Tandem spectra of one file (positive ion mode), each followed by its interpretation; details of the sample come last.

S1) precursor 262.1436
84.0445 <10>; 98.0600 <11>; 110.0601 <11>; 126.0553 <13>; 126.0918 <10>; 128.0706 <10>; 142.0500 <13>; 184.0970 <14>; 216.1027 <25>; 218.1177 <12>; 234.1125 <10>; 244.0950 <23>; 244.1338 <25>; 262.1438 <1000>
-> Ion formula C15H20NO3+; adduct and structure open. Confidence 0.99. RT 1.3 min.
Peak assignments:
262.1438: C15H20NO3+ precursor
244.1338: C15H18NO2+ (loss of H2O)
234.1125: C13H16NO3+ (loss of C2H4)
218.1177: C13H16NO2+ (loss of C2H4O)
216.1027: C13H14NO2+ (loss of C2H6O)
184.0970: C9H14NO3+ (loss of C6H6)
142.0500: C6H8NO3+
128.0706: C6H10NO2+
126.0918: C7H12NO+
126.0553: C6H8NO2+
110.0601: C6H8NO+
98.0600: C5H8NO+
84.0445: C4H6NO+

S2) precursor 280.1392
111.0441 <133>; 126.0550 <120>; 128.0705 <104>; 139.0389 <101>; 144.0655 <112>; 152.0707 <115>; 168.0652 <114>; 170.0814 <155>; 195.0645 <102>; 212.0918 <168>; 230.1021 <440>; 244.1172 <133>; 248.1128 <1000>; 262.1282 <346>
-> Likely formula C11H21NO7 ([M+H]+, ion C11H22NO7+). Likely class: Organooxygen compounds. Confidence 0.96. RT 0.9 min.
Peak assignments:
262.1282: C11H20NO6+ (loss of H2O)
248.1128: C10H18NO6+ (loss of CH4O)
244.1172: C11H18NO5+ (loss of 2 H2O)
230.1021: C10H16NO5+ (loss of CH6O2)
212.0918: C10H14NO4+ (loss of CH8O3)
195.0645: C10H11O4+ (loss of CH11NO3)
170.0814: C8H12NO3+
168.0652: C8H10NO3+
152.0707: C8H10NO2+
144.0655: C6H10NO3+
139.0389: C7H7O3+
128.0705: C6H10NO2+
126.0550: C6H8NO2+
111.0441: C6H7O2+

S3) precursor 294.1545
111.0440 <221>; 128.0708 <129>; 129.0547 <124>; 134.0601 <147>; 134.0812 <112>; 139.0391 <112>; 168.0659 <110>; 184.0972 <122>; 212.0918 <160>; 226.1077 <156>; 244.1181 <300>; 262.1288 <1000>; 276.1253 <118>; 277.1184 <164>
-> Likely formula C12H23NO7 ([M+H]+, ion C12H24NO7+). Confidence 0.90. RT 1.1 min.
Peak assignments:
262.1288: C11H20NO6+ (loss of CH4O)
244.1181: C11H18NO5+ (loss of CH6O2)
226.1077: C11H16NO4+ (loss of CH8O3)
212.0918: C10H14NO4+ (loss of C2H10O3)
184.0972: C9H14NO3+
139.0391: C7H7O3+
134.0812: C5H12NO3+
134.0601: C8H8NO+
129.0547: C6H9O3+
128.0708: C6H10NO2+
111.0440: C6H7O2+

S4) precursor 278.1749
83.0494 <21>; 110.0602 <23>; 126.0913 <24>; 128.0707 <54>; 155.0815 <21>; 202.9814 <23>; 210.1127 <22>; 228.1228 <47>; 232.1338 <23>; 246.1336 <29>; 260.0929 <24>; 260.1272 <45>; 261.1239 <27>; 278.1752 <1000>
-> Ion formula C16H24NO3+; adduct and structure open. Confidence 0.97. RT 2.2 min.
Peak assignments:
278.1752: C16H24NO3+ precursor
232.1338: C14H18NO2+ (loss of C2H6O)
210.1127: C11H16NO3+ (loss of C5H8)
128.0707: C6H10NO2+
126.0913: C7H12NO+
110.0602: C6H8NO+
83.0494: C5H7O+

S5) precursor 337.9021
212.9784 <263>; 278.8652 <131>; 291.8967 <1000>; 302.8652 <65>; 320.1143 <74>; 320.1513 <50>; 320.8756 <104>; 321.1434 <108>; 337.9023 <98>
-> [M+H]+ of C9H9Br2NO3. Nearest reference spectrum 3,5-Dibromo-L-tyrosine, NC(Cc1cc(Br)c(O)c(Br)c1)C(=O)O; the fit is partial, so an isomer is as likely. RT 2.9 min.
Peak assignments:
337.9023: C9H10Br2NO3+ precursor
291.8967: C8H8Br2NO+ (loss of CH2O2)
278.8652: C7H5Br2O2+ (loss of C2H5NO)
212.9784: C8H8BrNO+•

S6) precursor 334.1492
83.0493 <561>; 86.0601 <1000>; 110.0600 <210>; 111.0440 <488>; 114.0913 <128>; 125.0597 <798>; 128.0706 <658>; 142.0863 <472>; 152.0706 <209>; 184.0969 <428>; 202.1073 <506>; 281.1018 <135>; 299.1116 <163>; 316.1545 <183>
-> Ion formula C14H24NO8+; adduct and structure open. Confidence 0.91. RT 2.7 min.
Peak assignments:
299.1116: C14H19O7+ (loss of H2O + NH3)
281.1018: C14H17O6+ (loss of 2 H2O + NH3)
202.1073: C9H16NO4+
184.0969: C9H14NO3+
152.0706: C8H10NO2+
125.0597: C7H9O2+
111.0440: C6H7O2+
83.0493: C5H7O+

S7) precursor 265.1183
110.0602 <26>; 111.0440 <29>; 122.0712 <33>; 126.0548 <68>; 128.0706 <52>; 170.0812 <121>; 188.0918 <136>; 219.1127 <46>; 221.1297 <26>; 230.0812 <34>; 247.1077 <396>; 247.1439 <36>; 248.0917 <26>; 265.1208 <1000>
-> Unknown. RT 1.3 min.

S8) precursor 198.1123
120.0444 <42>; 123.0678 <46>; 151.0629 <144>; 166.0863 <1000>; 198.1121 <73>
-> Likely formula C10H15NO3 ([M+H]+, ion C10H16NO3+). Confidence 0.98. RT 2.0 min.
Peak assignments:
198.1121: C10H16NO3+ precursor
166.0863: C9H12NO2+ (loss of CH4O)
151.0629: C8H9NO2+•
120.0444: C7H6NO+ (loss of C3H10O2)

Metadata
Source given for the study: Ocean Environmental Samples
Instrument: Q Exactive
Method: Q Exactive LC-MS
Data set: 220420 PlumesBlooms EnvMetabOrbi
